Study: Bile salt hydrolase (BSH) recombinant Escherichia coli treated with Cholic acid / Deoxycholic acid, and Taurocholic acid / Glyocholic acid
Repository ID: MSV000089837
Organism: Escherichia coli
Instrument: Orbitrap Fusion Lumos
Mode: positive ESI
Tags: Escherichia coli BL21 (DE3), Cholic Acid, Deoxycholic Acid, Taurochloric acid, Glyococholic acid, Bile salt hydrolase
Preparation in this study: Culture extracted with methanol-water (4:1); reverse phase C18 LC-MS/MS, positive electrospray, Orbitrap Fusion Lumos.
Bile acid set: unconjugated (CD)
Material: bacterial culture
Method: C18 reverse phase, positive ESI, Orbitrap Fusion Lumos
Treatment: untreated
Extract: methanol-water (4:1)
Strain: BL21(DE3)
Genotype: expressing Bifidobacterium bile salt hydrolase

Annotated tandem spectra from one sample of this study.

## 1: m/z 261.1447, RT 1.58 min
86.0962,100% (C5H12N+)
148.0602,27%
261.1442,14% (C11H21N2O5+ precursor)
84.0442,6% (C4H6NO+)
130.0497,5% (C5H8NO3+)
Interpretation: [M+H]+, C11H20N2O5, CC(C)CC(N)C(=O)NC(CCC(=O)O)C(=O)O, Leu-Glu [level 2] Alternative with the same formula: Isoleucylglutamate (CCC(C)C(N)C(=O)NC(CCC(=O)O)C(=O)O).

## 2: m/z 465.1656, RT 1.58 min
245.0767,100% (C9H13N2O6+)
127.0865,70% (C6H11N2O+)
263.0872,56% (C9H15N2O7+)
175.0899,49% (C7H15N2OS+)
203.0848,38%
332.1273,25% (C13H22N3O5S+)
134.0447,23% (C4H8NO4+)
465.1648,16% (C17H29N4O9S+ precursor)
84.0443,16% (C4H6NO+)
227.0661,13% (C9H11N2O5+)
82.0651,12% (C5H8N+)
104.0528,9% (C4H10NS+)
394.1277,7% (C14H24N3O8S+)
261.0902,7% (C10H17N2O4S+)
102.0549,6% (C4H8NO2+)
233.0953,5%
88.0392,4% (C3H6NO2+)
Interpretation: C17H29N4O9S+; most likely C17H28N4O9S as [M+H]+. No structure assigned.
Candidates for C17H28N4O9S [M+H]+, with the chance of each: 0.18 CSCCC(NC(=O)C(C)N)C(=O)NC(CCC(=O)O)C(=O)NC(CC(=O)O)C(=O)O (in silico); 0.82 none of these

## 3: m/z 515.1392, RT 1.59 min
417.1617,100% (C16H25N4O9+)
270.1082,69% (C11H16N3O5+)
368.0854,27% (C11H19N3O9P+)
84.0443,19% (C4H6NO+)
259.0923,18% (C10H15N2O6+)
113.0708,16% (C5H9N2O+)
141.0657,14% (C6H9N2O2+)
252.0978,14% (C11H14N3O4+)
102.0549,11% (C4H8NO2+)
224.1028,10% (C10H14N3O3+)
399.1511,10% (C14H28N2O9P+)
515.1384,10% (C16H28N4O13P+ precursor)
239.0426,9% (C6H12N2O6P+)
241.0818,8% (C10H13N2O5+)
319.1163,7% (C11H20N4O5P+)
130.0497,7% (C5H8NO3+)
277.1029,6% (C10H17N2O7+)
148.0603,6%
242.1134,4% (C10H16N3O4+)
Interpretation: C16H28N4O13P+; most likely C16H27N4O13P as [M+H]+. No structure assigned. Likely class: Polypeptides.

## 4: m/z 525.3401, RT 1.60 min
525.3394,100% (C25H45N6O6+ precursor)
341.2182,96% (C16H29N4O4+)
244.1654,25% (C11H22N3O3+)
70.0650,22% (C4H8N+)
147.1127,10% (C6H15N2O2+)
157.1335,6% (C8H17N2O+)
86.0963,5% (C5H12N+)
130.0861,5% (C6H12NO2+)
129.1021,5% (C6H13N2O+)
226.1548,5% (C11H20N3O2+)
84.0807,5% (C5H10N+)
323.2076,4% (C16H27N4O3+)
Interpretation: C25H45N6O6+; most likely C25H44N6O6 as [M+H]+. No structure assigned.
Candidates for C25H44N6O6 [M+H]+, with the chance of each: 0.15 CCC(C)C(NC(=O)C(C)N)C(=O)N1CCCC1C(=O)N1CCCC1C(=O)NC(CCCCN)C(=O)O (in silico); 0.09 CC(C)CC(NC(=O)C(C)N)C(=O)N1CCCC1C(=O)N1CCCC1C(=O)NC(CCCCN)C(=O)O (in silico); 0.76 none of these

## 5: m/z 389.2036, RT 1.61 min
258.1084,100% (C10H16N3O5+)
84.0443,62% (C4H6NO+)
241.0818,49% (C10H13N2O5+)
130.0498,29% (C5H8NO3+)
86.0963,24% (C5H12N+)
240.0977,23% (C10H14N3O4+)
223.0712,22%
132.1018,21% (C6H14NO2+)
195.0763,8% (C9H11N2O3+)
129.0658,7% (C5H9N2O2+)
213.0869,7% (C9H13N2O4+)
147.0764,7% (C5H11N2O3+)
Interpretation: C16H29N4O7+; most likely C16H28N4O7 as [M+H]+. No structure assigned.
Candidates for C16H28N4O7 [M+H]+, with the chance of each: 0.13 Glu-Gln-Leu, CC(C)CC(NC(=O)C(CCC(N)=O)NC(=O)C(N)CCC(=O)O)C(=O)O; 0.87 none of these

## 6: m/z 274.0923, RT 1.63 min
130.0496,100% (C5H8NO3+)
97.0282,89% (C5H5O2+)
238.0708,76% (C11H12NO5+)
84.0442,47% (C4H6NO+)
256.0814,37% (C11H14NO6+)
226.0708,27% (C10H12NO5+)
192.0653,26% (C10H10NO3+)
142.0497,23% (C6H8NO3+)
109.0282,17% (C6H5O2+)
114.0547,17% (C5H8NO2+)
154.0496,11% (C7H8NO3+)
164.0704,11% (C9H10NO2+)
274.0919,11% (C11H16NO7+ precursor)
68.0493,9% (C4H6N+)
70.0649,8% (C4H8N+)
127.0388,7% (C6H7O3+)
81.0333,7% (C5H5O+)
126.0547,5% (C6H8NO2+)
210.0759,5% (C10H12NO4+)
69.0333,4% (C4H5O+)
Interpretation: Composition C11H16NO7+; not identified further. Likely class: Carboxylic acids and derivatives.

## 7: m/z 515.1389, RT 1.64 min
417.1616,100% (C16H25N4O9+)
270.1082,65% (C11H16N3O5+)
368.0852,28% (C11H19N3O9P+)
259.0922,18% (C10H15N2O6+)
252.0976,16% (C11H14N3O4+)
84.0443,15% (C4H6NO+)
141.0657,13% (C6H9N2O2+)
113.0707,13% (C5H9N2O+)
515.1381,12% (C16H28N4O13P+ precursor)
239.0424,11% (C6H12N2O6P+)
148.0814,10%
102.0548,10% (C4H8NO2+)
224.1027,9% (C10H14N3O3+)
148.0757,9%
399.1508,8%
241.0815,8% (C10H13N2O5+)
148.0603,8%
148.0867,8%
277.1028,7% (C10H17N2O7+)
148.0706,7%
148.0656,7%
130.0498,7% (C5H8NO3+)
148.0916,7%
319.1161,7% (C11H20N4O5P+)
242.1131,5% (C10H16N3O4+)
153.0658,4% (C7H9N2O2+)
Interpretation: C16H28N4O13P+; most likely C16H27N4O13P as [M+H]+. No structure assigned.

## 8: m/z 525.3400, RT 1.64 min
525.3392,100% (C25H45N6O6+ precursor)
341.2181,97% (C16H29N4O4+)
244.1654,27% (C11H22N3O3+)
70.0650,21% (C4H8N+)
147.1126,10% (C6H15N2O2+)
323.2074,6% (C16H27N4O3+)
129.1021,6% (C6H13N2O+)
84.0807,5% (C5H10N+)
130.0861,5% (C6H12NO2+)
86.0963,5% (C5H12N+)
226.1547,4% (C11H20N3O2+)
157.1334,4% (C8H17N2O+)
Interpretation: C25H45N6O6+; most likely C25H44N6O6 as [M+H]+. No structure assigned. Likely class: Polypeptides.
Candidates for C25H44N6O6 [M+H]+, with the chance of each: 0.15 CCC(C)C(NC(=O)C(C)N)C(=O)N1CCCC1C(=O)N1CCCC1C(=O)NC(CCCCN)C(=O)O (in silico); 0.09 CC(C)CC(NC(=O)C(C)N)C(=O)N1CCCC1C(=O)N1CCCC1C(=O)NC(CCCCN)C(=O)O (in silico); 0.76 none of these

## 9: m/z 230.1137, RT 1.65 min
230.1133,100% (C9H16N3O4+ precursor)
70.0651,31% (C4H8N+)
184.1080,15% (C8H14N3O2+)
159.0763,8% (C6H11N2O3+)
115.0865,5% (C5H11N2O+)
90.0549,5% (C3H8NO2+)
71.0491,4% (C4H7O+)
139.0865,4% (C7H11N2O+)
113.0709,4% (C5H9N2O+)
212.1028,4% (C9H14N3O3+)
141.0657,3% (C6H9N2O2+)
68.0494,2% (C4H6N+)
97.0760,2% (C5H9N2+)
95.0603,2% (C5H7N2+)
Interpretation: Composition C9H16N3O4+; not identified further. Likely class: Carboxylic acids and derivatives.

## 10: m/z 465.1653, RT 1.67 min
245.0766,100% (C9H13N2O6+)
127.0864,61% (C6H11N2O+)
263.0872,58% (C9H15N2O7+)
175.0898,46% (C7H15N2OS+)
203.0847,37%
332.1272,26% (C13H22N3O5S+)
134.0446,25% (C4H8NO4+)
465.1649,13% (C17H29N4O9S+ precursor)
84.0442,11% (C4H6NO+)
82.0650,11% (C5H8N+)
227.0661,11% (C9H11N2O5+)
104.0527,7% (C4H10NS+)
261.0903,7% (C10H17N2O4S+)
394.1279,6% (C14H24N3O8S+)
102.0548,6% (C4H8NO2+)
233.0952,5%
Interpretation: C17H29N4O9S+; most likely C17H28N4O9S as [M+H]+. No structure assigned.
Candidates for C17H28N4O9S [M+H]+, with the chance of each: 0.18 CSCCC(NC(=O)C(C)N)C(=O)NC(CCC(=O)O)C(=O)NC(CC(=O)O)C(=O)O (in silico); 0.82 none of these

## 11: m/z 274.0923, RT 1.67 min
130.0498,100% (C5H8NO3+)
97.0283,88% (C5H5O2+)
238.0709,84% (C11H12NO5+)
84.0443,48% (C4H6NO+)
256.0815,35% (C11H14NO6+)
226.0710,26% (C10H12NO5+)
142.0498,26% (C6H8NO3+)
192.0655,23% (C10H10NO3+)
114.0549,18% (C5H8NO2+)
109.0283,15% (C6H5O2+)
164.0705,13% (C9H10NO2+)
154.0498,12% (C7H8NO3+)
274.0921,11% (C11H16NO7+ precursor)
68.0494,9% (C4H6N+)
70.0650,8% (C4H8N+)
127.0389,8% (C6H7O3+)
81.0334,8% (C5H5O+)
126.0549,5% (C6H8NO2+)
Interpretation: Composition C11H16NO7+; not identified further.

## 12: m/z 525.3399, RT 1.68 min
341.2183,100% (C16H29N4O4+)
525.3395,97% (C25H45N6O6+ precursor)
244.1655,28% (C11H22N3O3+)
70.0651,25% (C4H8N+)
147.1127,8% (C6H15N2O2+)
84.0807,6% (C5H10N+)
129.1022,5% (C6H13N2O+)
157.1334,5% (C8H17N2O+)
323.2076,5% (C16H27N4O3+)
226.1550,5% (C11H20N3O2+)
86.0964,4% (C5H12N+)
130.0862,4% (C6H12NO2+)
Interpretation: C25H45N6O6+; most likely C25H44N6O6 as [M+H]+. No structure assigned. Likely class: Polypeptides.
Candidates for C25H44N6O6 [M+H]+, with the chance of each: 0.15 CCC(C)C(NC(=O)C(C)N)C(=O)N1CCCC1C(=O)N1CCCC1C(=O)NC(CCCCN)C(=O)O (in silico); 0.09 CC(C)CC(NC(=O)C(C)N)C(=O)N1CCCC1C(=O)N1CCCC1C(=O)NC(CCCCN)C(=O)O (in silico); 0.76 none of these

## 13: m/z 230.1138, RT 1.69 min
230.1133,100% (C9H16N3O4+ precursor)
70.0651,29% (C4H8N+)
184.1080,15% (C8H14N3O2+)
159.0763,8% (C6H11N2O3+)
90.0549,6% (C3H8NO2+)
115.0865,5% (C5H11N2O+)
71.0491,4% (C4H7O+)
113.0709,4% (C5H9N2O+)
139.0865,4% (C7H11N2O+)
212.1028,4% (C9H14N3O3+)
141.0658,3% (C6H9N2O2+)
68.0494,2% (C4H6N+)
97.0760,2% (C5H9N2+)
95.0603,1% (C5H7N2+)
Interpretation: Composition C9H16N3O4+; not identified further.

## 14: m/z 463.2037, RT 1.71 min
72.0807,100% (C4H10N+)
317.1537,67%
247.1288,62% (C10H19N2O5+)
248.1321,59%
217.0818,57% (C8H13N2O5+)
218.0852,42%
148.0602,31%
73.0840,25%
316.1504,20% (C13H22N3O6+)
171.0762,20% (C7H11N2O3+)
189.0868,19% (C7H13N2O4+)
148.0808,17%
74.0600,16% (C3H8NO+)
446.1961,14%
148.0862,13%
149.0637,13%
148.0752,13%
289.1587,11%
172.0798,11%
129.0657,11% (C5H9N2O2+)
190.0905,11%
188.1109,11%
148.0913,10%
148.0648,9%
84.0443,9% (C4H6NO+)
187.1077,9% (C8H15N2O3+)
148.0700,9%
145.0609,8% (C5H9N2O3+)
148.0966,7%
271.1484,7%
148.1018,5%
130.0496,5% (C5H8NO3+)
101.0709,5% (C4H9N2O+)
109.0374,5%
148.0559,4%
201.1238,4% (C9H17N2O3+)
Interpretation: C18H31N4O10+; most likely C18H30N4O10 as [M+H]+. No structure assigned.

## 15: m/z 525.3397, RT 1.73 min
341.2182,100% (C16H29N4O4+)
525.3393,99% (C25H45N6O6+ precursor)
244.1654,28% (C11H22N3O3+)
70.0650,23% (C4H8N+)
147.1127,9% (C6H15N2O2+)
226.1549,5% (C11H20N3O2+)
129.1021,5% (C6H13N2O+)
157.1334,5% (C8H17N2O+)
84.0807,5% (C5H10N+)
323.2076,5% (C16H27N4O3+)
130.0862,4% (C6H12NO2+)
Interpretation: C25H45N6O6+; most likely C25H44N6O6 as [M+H]+. No structure assigned. Likely class: Polypeptides.
Candidates for C25H44N6O6 [M+H]+, with the chance of each: 0.15 CCC(C)C(NC(=O)C(C)N)C(=O)N1CCCC1C(=O)N1CCCC1C(=O)NC(CCCCN)C(=O)O (in silico); 0.09 CC(C)CC(NC(=O)C(C)N)C(=O)N1CCCC1C(=O)N1CCCC1C(=O)NC(CCCCN)C(=O)O (in silico); 0.76 none of these

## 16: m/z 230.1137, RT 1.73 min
230.1134,100% (C9H16N3O4+ precursor)
70.0651,30% (C4H8N+)
184.1080,15% (C8H14N3O2+)
159.0763,9% (C6H11N2O3+)
90.0549,6% (C3H8NO2+)
115.0866,6% (C5H11N2O+)
139.0865,4% (C7H11N2O+)
71.0491,4% (C4H7O+)
212.1028,4% (C9H14N3O3+)
113.0709,3% (C5H9N2O+)
141.0658,3% (C6H9N2O2+)
68.0494,2% (C4H6N+)
97.0760,2% (C5H9N2+)
95.0603,1% (C5H7N2+)
96.0807,1% (C6H10N+)
Interpretation: Composition C9H16N3O4+; not identified further.

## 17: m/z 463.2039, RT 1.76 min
247.1287,100% (C10H19N2O5+)
72.0807,97% (C4H10N+)
217.0818,84% (C8H13N2O5+)
316.1502,68% (C13H22N3O6+)
463.2034,45% (C18H31N4O10+ precursor)
148.0603,27%
189.0869,27% (C7H13N2O4+)
171.0763,25% (C7H11N2O3+)
129.0657,17% (C5H9N2O2+)
74.0599,14% (C3H8NO+)
187.1076,14% (C8H15N2O3+)
445.1927,11% (C18H29N4O9+)
288.1552,11% (C12H22N3O5+)
84.0443,7% (C4H6NO+)
130.0497,7% (C5H8NO3+)
145.0971,5% (C6H13N2O2+)
215.1024,5% (C9H15N2O4+)
270.1444,5% (C12H20N3O4+)
142.0862,4% (C7H12NO2+)
101.0707,4% (C4H9N2O+)
Interpretation: C18H31N4O10+; most likely C18H30N4O10 as [M+H]+. No structure assigned. Likely class: Polypeptides.
Candidates for C18H30N4O10 [M+H]+, with the chance of each: 0.21 CC(C)C(NC(=O)C(CC(=O)O)NC(=O)C(N)C(C)O)C(=O)NC(CCC(=O)O)C(=O)O (in silico); 0.79 none of these

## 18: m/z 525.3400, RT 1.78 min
341.2181,100% (C16H29N4O4+)
525.3392,95% (C25H45N6O6+ precursor)
244.1653,31% (C11H22N3O3+)
70.0650,23% (C4H8N+)
147.1127,11% (C6H15N2O2+)
86.0963,6% (C5H12N+)
84.0807,6% (C5H10N+)
130.0862,6% (C6H12NO2+)
129.1021,6% (C6H13N2O+)
226.1548,5% (C11H20N3O2+)
157.1334,5% (C8H17N2O+)
323.2075,5% (C16H27N4O3+)
Interpretation: C25H45N6O6+; most likely C25H44N6O6 as [M+H]+. No structure assigned.
Candidates for C25H44N6O6 [M+H]+, with the chance of each: 0.15 CCC(C)C(NC(=O)C(C)N)C(=O)N1CCCC1C(=O)N1CCCC1C(=O)NC(CCCCN)C(=O)O (in silico); 0.09 CC(C)CC(NC(=O)C(C)N)C(=O)N1CCCC1C(=O)N1CCCC1C(=O)NC(CCCCN)C(=O)O (in silico); 0.76 none of these
